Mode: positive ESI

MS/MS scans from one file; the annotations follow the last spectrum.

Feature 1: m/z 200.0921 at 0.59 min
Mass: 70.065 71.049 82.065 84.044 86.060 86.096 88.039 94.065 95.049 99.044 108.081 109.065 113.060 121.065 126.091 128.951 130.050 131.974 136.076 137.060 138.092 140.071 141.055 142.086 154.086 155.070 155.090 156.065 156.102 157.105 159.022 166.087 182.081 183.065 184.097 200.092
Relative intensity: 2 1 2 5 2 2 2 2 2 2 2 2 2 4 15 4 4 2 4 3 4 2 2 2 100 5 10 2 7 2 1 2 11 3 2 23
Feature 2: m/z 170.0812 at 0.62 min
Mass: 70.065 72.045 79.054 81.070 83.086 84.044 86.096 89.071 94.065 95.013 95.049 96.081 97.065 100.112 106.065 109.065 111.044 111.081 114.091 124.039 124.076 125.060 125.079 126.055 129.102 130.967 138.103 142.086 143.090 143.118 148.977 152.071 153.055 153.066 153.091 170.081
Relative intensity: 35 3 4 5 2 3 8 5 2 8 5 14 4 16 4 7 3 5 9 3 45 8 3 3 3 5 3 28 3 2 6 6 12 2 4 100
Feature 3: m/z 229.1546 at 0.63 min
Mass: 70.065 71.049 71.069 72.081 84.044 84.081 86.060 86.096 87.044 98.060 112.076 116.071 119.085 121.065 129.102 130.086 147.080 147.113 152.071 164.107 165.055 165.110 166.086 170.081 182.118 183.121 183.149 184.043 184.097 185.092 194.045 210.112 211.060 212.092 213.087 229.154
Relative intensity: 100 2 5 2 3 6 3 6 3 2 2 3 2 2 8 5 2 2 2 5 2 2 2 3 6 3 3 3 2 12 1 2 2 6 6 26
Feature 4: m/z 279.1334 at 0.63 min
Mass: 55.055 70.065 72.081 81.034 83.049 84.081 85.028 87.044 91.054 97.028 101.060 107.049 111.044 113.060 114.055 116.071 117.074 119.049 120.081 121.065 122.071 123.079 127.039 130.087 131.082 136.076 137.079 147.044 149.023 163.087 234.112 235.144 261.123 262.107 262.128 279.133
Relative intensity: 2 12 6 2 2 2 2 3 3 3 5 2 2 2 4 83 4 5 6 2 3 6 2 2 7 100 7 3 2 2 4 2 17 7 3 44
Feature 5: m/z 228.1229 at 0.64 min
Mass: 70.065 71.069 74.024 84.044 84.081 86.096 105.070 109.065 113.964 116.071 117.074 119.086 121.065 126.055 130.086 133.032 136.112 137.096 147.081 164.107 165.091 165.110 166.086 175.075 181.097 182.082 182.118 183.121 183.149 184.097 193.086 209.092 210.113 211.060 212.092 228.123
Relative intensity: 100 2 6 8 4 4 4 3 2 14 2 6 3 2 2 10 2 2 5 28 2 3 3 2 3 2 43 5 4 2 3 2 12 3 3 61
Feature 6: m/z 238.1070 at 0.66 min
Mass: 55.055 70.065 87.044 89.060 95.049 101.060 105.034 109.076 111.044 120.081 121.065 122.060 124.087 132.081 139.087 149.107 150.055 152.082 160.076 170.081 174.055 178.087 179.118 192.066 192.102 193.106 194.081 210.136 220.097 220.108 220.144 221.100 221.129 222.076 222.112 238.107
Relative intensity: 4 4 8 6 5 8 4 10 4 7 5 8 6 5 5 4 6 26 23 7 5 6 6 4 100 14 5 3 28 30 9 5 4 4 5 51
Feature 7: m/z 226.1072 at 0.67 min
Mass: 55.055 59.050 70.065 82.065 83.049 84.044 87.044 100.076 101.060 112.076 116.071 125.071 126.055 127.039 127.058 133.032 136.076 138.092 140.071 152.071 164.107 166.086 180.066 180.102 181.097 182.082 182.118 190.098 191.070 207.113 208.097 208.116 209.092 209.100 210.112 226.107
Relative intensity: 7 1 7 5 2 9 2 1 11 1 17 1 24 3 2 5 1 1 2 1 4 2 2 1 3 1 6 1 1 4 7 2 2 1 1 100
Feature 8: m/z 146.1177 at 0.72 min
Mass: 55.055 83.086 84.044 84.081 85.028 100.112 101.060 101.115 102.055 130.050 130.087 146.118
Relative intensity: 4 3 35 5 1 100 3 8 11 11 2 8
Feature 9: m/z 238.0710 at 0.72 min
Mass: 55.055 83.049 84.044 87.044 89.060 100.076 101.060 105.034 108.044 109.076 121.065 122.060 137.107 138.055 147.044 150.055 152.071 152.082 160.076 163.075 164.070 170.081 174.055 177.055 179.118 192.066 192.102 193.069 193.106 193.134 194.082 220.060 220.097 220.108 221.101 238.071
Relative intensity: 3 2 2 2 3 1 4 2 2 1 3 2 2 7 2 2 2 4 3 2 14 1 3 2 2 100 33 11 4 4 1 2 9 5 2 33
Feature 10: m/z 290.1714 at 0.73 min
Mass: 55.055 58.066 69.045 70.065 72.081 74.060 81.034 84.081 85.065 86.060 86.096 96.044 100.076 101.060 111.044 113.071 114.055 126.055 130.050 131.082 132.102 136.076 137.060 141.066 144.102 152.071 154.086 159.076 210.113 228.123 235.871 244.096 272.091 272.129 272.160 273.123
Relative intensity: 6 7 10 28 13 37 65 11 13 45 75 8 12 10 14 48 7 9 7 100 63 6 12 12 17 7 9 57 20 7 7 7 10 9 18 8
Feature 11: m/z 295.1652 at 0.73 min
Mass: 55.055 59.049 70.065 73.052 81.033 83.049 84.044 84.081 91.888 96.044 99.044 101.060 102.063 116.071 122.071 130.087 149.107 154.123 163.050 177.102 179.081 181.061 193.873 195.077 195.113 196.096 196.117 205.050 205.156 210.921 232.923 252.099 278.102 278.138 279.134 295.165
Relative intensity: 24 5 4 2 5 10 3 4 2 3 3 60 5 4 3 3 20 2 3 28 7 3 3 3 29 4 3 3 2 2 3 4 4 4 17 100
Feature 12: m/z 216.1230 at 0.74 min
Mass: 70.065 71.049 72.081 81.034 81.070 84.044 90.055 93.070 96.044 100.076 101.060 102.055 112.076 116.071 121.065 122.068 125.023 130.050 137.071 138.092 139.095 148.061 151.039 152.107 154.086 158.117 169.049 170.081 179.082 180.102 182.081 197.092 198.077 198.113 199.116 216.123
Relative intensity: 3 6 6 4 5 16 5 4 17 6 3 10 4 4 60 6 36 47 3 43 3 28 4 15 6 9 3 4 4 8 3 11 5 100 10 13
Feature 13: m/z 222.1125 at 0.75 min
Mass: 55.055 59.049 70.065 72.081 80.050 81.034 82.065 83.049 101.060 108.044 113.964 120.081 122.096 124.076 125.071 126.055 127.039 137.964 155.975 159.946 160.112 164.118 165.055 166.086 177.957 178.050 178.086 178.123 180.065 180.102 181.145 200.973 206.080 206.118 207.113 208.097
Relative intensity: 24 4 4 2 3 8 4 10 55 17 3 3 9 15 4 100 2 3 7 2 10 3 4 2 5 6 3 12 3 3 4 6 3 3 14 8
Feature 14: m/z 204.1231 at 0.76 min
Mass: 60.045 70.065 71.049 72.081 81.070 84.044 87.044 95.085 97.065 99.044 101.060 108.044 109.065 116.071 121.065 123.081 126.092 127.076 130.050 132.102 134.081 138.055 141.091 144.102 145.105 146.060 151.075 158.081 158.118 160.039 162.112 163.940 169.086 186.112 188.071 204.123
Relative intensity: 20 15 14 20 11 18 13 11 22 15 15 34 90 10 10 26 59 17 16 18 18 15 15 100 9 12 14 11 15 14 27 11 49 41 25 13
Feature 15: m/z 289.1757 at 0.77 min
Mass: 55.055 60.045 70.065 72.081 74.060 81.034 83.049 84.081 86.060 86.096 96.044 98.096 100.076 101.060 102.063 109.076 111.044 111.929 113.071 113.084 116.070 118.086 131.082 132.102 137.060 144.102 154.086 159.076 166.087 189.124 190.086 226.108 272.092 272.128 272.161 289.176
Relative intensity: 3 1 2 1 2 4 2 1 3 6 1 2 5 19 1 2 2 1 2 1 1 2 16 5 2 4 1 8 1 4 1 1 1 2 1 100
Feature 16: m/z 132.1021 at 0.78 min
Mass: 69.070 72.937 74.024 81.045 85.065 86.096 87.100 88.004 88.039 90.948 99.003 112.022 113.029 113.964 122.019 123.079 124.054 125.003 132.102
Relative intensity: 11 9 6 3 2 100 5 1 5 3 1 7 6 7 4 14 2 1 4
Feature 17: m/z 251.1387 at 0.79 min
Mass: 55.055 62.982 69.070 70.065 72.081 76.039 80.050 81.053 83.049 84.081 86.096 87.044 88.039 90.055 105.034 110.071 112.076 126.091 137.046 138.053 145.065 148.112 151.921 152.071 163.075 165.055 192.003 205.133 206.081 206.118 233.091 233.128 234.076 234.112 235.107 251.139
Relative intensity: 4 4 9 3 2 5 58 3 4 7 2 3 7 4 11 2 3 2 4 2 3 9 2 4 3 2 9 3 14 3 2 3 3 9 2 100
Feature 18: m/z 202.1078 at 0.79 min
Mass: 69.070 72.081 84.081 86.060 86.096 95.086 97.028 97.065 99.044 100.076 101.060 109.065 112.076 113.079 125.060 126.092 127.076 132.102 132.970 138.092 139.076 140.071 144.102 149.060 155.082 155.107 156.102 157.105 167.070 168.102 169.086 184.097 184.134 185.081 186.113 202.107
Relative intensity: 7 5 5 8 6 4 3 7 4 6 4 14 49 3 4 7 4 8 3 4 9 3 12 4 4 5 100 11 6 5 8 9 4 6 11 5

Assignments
1 (200.0921): Ion formula probably C9H14NO4+.
Fragment ions: 84.044 C4H6NO+; 121.065 C8H9O+; 126.091 C7H12NO+; 130.050 C5H8NO3+; 154.086 C8H12NO2+; 155.070 C8H11O3+; 156.102 C8H14NO2+; 182.081 C9H12NO3+; 200.092 C9H14NO4+ precursor
2 (170.0812): The ion is C8H12NO3+.
Fragment ions: 70.065 C4H8N+; 72.045 C3H6NO+; 79.054 C6H7+; 81.070 C6H9+; 83.086 C6H11+; 84.044 C4H6NO+; 86.096 C5H12N+; 94.065 C6H8N+; 95.013 C5H3O2+; 95.049 C6H7O+; 96.081 C6H10N+; 97.065 C6H9O+; 106.065 C7H8N+; 109.065 C7H9O+; 111.044 C6H7O2+; 111.081 C7H11O+; 114.091 C6H12NO+; 124.039 C6H6NO2+; 124.076 C7H10NO+; 125.060 C7H9O2+; 126.055 C6H8NO2+; 142.086 C7H12NO2+; 152.071 C8H10NO2+; 153.055 C8H9O3+; 170.081 C8H12NO3+ precursor
3 (229.1546): C11H21N2O3+; most likely C11H20N2O3 as [M+H]+. No structure assigned.
Fragment ions: 70.065 C4H8N+; 84.081 C5H10N+; 86.096 C5H12N+; 129.102 C6H13N2O+; 130.086 C6H12NO2+; 164.107 C10H14NO+; 182.118 C10H16NO2+; 185.092 C8H13N2O3+; 229.154 C11H21N2O3+ precursor
4 (279.1334): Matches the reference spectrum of tyrosyl-proline. Formula C14H18N2O4, ion [M+H]+, structure NC(Cc1ccc(O)cc1)C(=O)N1CCCC1C(=O)O. A positional isomer or stereoisomer could give the same spectrum.
Fragment ions: 70.065 C4H8N+ pyrrolinium (proline/pyrrolidine immonium); 72.081 C4H10N+; 84.081 C5H10N+; 85.028 C4H5O2+; 91.054 C7H7+ benzyl/tropylium; 114.055 C5H8NO2+ from *N1CCCC1C(=O)O; 116.071 C5H10NO2+ from *N1CCCC1C(=O)O; 119.049 C8H7O+; 120.081 C8H10N+ phenylalanine immonium; 121.065 C8H9O+; 136.076 C8H10NO+ tyrosine immonium; 147.044 C9H7O2+; 149.023 C8H5O3+; 234.112 C13H16NO3+; 262.107 C14H16NO4+; 279.133 C14H19N2O4+ precursor
5 (228.1229): C11H18NO4+; most likely C11H17NO4 as [M+H]+. No structure assigned.
Fragment ions: 70.065 C4H8N+; 74.024 C2H4NO2+; 84.044 C4H6NO+; 116.071 C5H10NO2+; 119.086 C9H11+; 147.081 C10H11O+; 164.107 C10H14NO+; 182.118 C10H16NO2+; 210.113 C11H16NO3+; 228.123 C11H18NO4+ precursor
6 (238.1070): The ion is C12H16NO4+.
Fragment ions: 87.044 C4H7O2+; 89.060 C4H9O2+; 95.049 C6H7O+; 101.060 C5H9O2+; 111.044 C6H7O2+; 120.081 C8H10N+; 121.065 C8H9O+; 122.060 C7H8NO+; 132.081 C9H10N+; 150.055 C8H8NO2+; 160.076 C10H10NO+; 170.081 C8H12NO3+; 174.055 C10H8NO2+; 178.087 C10H12NO2+; 192.102 C11H14NO2+; 194.081 C10H12NO3+; 220.097 C12H14NO3+; 238.107 C12H16NO4+ precursor
7 (226.1072): The ion is C11H16NO4+.
Fragment ions: 55.055 C4H7+; 59.050 C3H7O+; 70.065 C4H8N+; 82.065 C5H8N+; 83.049 C5H7O+; 84.044 C4H6NO+; 87.044 C4H7O2+; 100.076 C5H10NO+; 101.060 C5H9O2+; 116.071 C5H10NO2+; 126.055 C6H8NO2+; 127.039 C6H7O3+; 140.071 C7H10NO2+; 164.107 C10H14NO+; 166.086 C9H12NO2+; 180.066 C9H10NO3+; 180.102 C10H14NO2+; 182.118 C10H16NO2+; 208.097 C11H14NO3+; 226.107 C11H16NO4+ precursor
8 (146.1177): The ion is C7H16NO2+.
Fragment ions: 55.055 C4H7+; 84.044 C4H6NO+; 84.081 C5H10N+; 100.112 C6H14N+; 102.055 C4H8NO2+; 146.118 C7H16NO2+ precursor
9 (238.0710): C11H12NO5+; most likely C11H11NO5 as [M+H]+. No structure assigned.
Fragment ions: 138.055 C7H8NO2+; 164.070 C9H10NO2+; 192.066 C10H10NO3+; 238.071 C11H12NO5+ precursor
10 (290.1714): C12H24N3O5+; most likely C12H23N3O5 as [M+H]+. No structure assigned.
Fragment ions: 55.055 C4H7+; 58.066 C3H8N+; 69.045 C3H5N2+; 70.065 C4H8N+; 72.081 C4H10N+; 74.060 C3H8NO+; 81.034 C5H5O+; 84.081 C5H10N+; 85.065 C5H9O+; 86.060 C4H8NO+; 86.096 C5H12N+; 96.044 C5H6NO+; 100.076 C5H10NO+; 101.060 C5H9O2+; 111.044 C6H7O2+; 113.071 C5H9N2O+; 114.055 C5H8NO2+; 126.055 C6H8NO2+; 130.050 C5H8NO3+; 131.082 C5H11N2O2+; 132.102 C6H14NO2+; 136.076 C8H10NO+; 137.060 C8H9O2+; 141.066 C6H9N2O2+; 144.102 C7H14NO2+; 152.071 C8H10NO2+; 154.086 C8H12NO2+; 159.076 C6H11N2O3+; 210.113 C11H16NO3+; 228.123 C11H18NO4+; 272.160 C12H22N3O4+
11 (295.1652): The ion is C15H23N2O4+.
Fragment ions: 55.055 C4H7+; 59.049 C3H7O+; 70.065 C4H8N+; 81.033 C5H5O+; 83.049 C5H7O+; 84.044 C4H6NO+; 84.081 C5H10N+; 96.044 C5H6NO+; 99.044 C5H7O2+; 101.060 C5H9O2+; 116.071 C5H10NO2+; 130.087 C6H12NO2+; 149.107 C9H13N2+; 163.050 C8H7N2O2+; 177.102 C10H13N2O+; 179.081 C9H11N2O2+; 181.061 C8H9N2O3+; 195.077 C9H11N2O3+; 195.113 C10H15N2O2+; 196.096 C10H14NO3+; 279.134 C14H19N2O4+; 295.165 C15H23N2O4+ precursor
12 (216.1230): C10H18NO4+; most likely C10H17NO4 as [M+H]+. No structure assigned.
Fragment ions: 71.049 C4H7O+; 72.081 C4H10N+; 81.034 C5H5O+; 81.070 C6H9+; 84.044 C4H6NO+; 90.055 C3H8NO2+; 96.044 C5H6NO+; 100.076 C5H10NO+; 102.055 C4H8NO2+; 112.076 C6H10NO+; 121.065 C8H9O+; 130.050 C5H8NO3+; 138.092 C8H12NO+; 148.061 C5H10NO4+; 152.107 C9H14NO+; 154.086 C8H12NO2+; 158.117 C8H16NO2+; 170.081 C8H12NO3+; 180.102 C10H14NO2+; 198.113 C10H16NO3+; 216.123 C10H18NO4+ precursor
13 (222.1125): The ion is C12H16NO3+.
Fragment ions: 55.055 C4H7+; 59.049 C3H7O+; 81.034 C5H5O+; 82.065 C5H8N+; 83.049 C5H7O+; 101.060 C5H9O2+; 108.044 C6H6NO+; 122.096 C8H12N+; 124.076 C7H10NO+; 126.055 C6H8NO2+; 160.112 C11H14N+; 165.055 C9H9O3+; 178.050 C9H8NO3+; 178.123 C11H16NO+; 208.097 C11H14NO3+
14 (204.1231): The ion is C9H18NO4+.
Fragment ions: 60.045 C2H6NO+; 70.065 C4H8N+; 71.049 C4H7O+; 72.081 C4H10N+; 81.070 C6H9+; 84.044 C4H6NO+; 87.044 C4H7O2+; 95.085 C7H11+; 97.065 C6H9O+; 99.044 C5H7O2+; 101.060 C5H9O2+; 108.044 C6H6NO+; 109.065 C7H9O+; 116.071 C5H10NO2+; 121.065 C8H9O+; 123.081 C8H11O+; 126.092 C7H12NO+; 127.076 C7H11O2+; 130.050 C5H8NO3+; 132.102 C6H14NO2+; 134.081 C5H12NO3+; 138.055 C7H8NO2+; 141.091 C8H13O2+; 144.102 C7H14NO2+; 151.075 C9H11O2+; 158.081 C7H12NO3+; 158.118 C8H16NO2+; 162.112 C7H16NO3+; 169.086 C9H13O3+; 186.112 C9H16NO3+; 204.123 C9H18NO4+ precursor
15 (289.1757): The ion is C13H25N2O5+.
Fragment ions: 55.055 C4H7+; 60.045 C2H6NO+; 70.065 C4H8N+; 72.081 C4H10N+; 74.060 C3H8NO+; 81.034 C5H5O+; 83.049 C5H7O+; 84.081 C5H10N+; 86.060 C4H8NO+; 86.096 C5H12N+; 96.044 C5H6NO+; 98.096 C6H12N+; 100.076 C5H10NO+; 101.060 C5H9O2+; 109.076 C6H9N2+; 111.044 C6H7O2+; 113.071 C5H9N2O+; 116.070 C5H10NO2+; 118.086 C5H12NO2+; 131.082 C5H11N2O2+; 132.102 C6H14NO2+; 137.060 C8H9O2+; 144.102 C7H14NO2+; 154.086 C8H12NO2+; 159.076 C6H11N2O3+; 189.124 C8H17N2O3+; 190.086 C11H12NO2+; 226.108 C11H16NO4+; 289.176 C13H25N2O5+ precursor
16 (132.1021): C6H14NO2+; most likely C6H13NO2 as [M+H]+. No structure assigned.
Possible structures for C6H13NO2 [M+H]+ (probability): Leucine, CC(C)CC(N)C(=O)O: 0.30; Isoleucine, CCC(C)C(N)C(=O)O: 0.08; other: 0.62
Fragment ions: 69.070 C5H9+; 74.024 C2H4NO2+; 86.096 C5H12N+; 88.039 C3H6NO2+; 132.102 C6H14NO2+ precursor
17 (251.1387): The ion is C13H19N2O3+.
Fragment ions: 55.055 C4H7+; 69.070 C5H9+; 70.065 C4H8N+; 76.039 C2H6NO2+; 80.050 C5H6N+; 83.049 C5H7O+; 84.081 C5H10N+; 86.096 C5H12N+; 87.044 C4H7O2+; 88.039 C3H6NO2+; 90.055 C3H8NO2+; 105.034 C7H5O+; 112.076 C6H10NO+; 145.065 C10H9O+; 148.112 C10H14N+; 152.071 C8H10NO2+; 163.075 C10H11O2+; 205.133 C12H17N2O+; 206.081 C11H12NO3+; 206.118 C12H16NO2+; 233.128 C13H17N2O2+; 234.112 C13H16NO3+; 235.107 C12H15N2O3+; 251.139 C13H19N2O3+ precursor
18 (202.1078): The ion is C9H16NO4+.
Fragment ions: 69.070 C5H9+; 72.081 C4H10N+; 84.081 C5H10N+; 86.060 C4H8NO+; 86.096 C5H12N+; 97.065 C6H9O+; 99.044 C5H7O2+; 100.076 C5H10NO+; 109.065 C7H9O+; 112.076 C6H10NO+; 125.060 C7H9O2+; 126.092 C7H12NO+; 127.076 C7H11O2+; 132.102 C6H14NO2+; 139.076 C8H11O2+; 144.102 C7H14NO2+; 156.102 C8H14NO2+; 167.070 C9H11O3+; 184.097 C9H14NO3+; 185.081 C9H13O4+; 202.107 C9H16NO4+ precursor
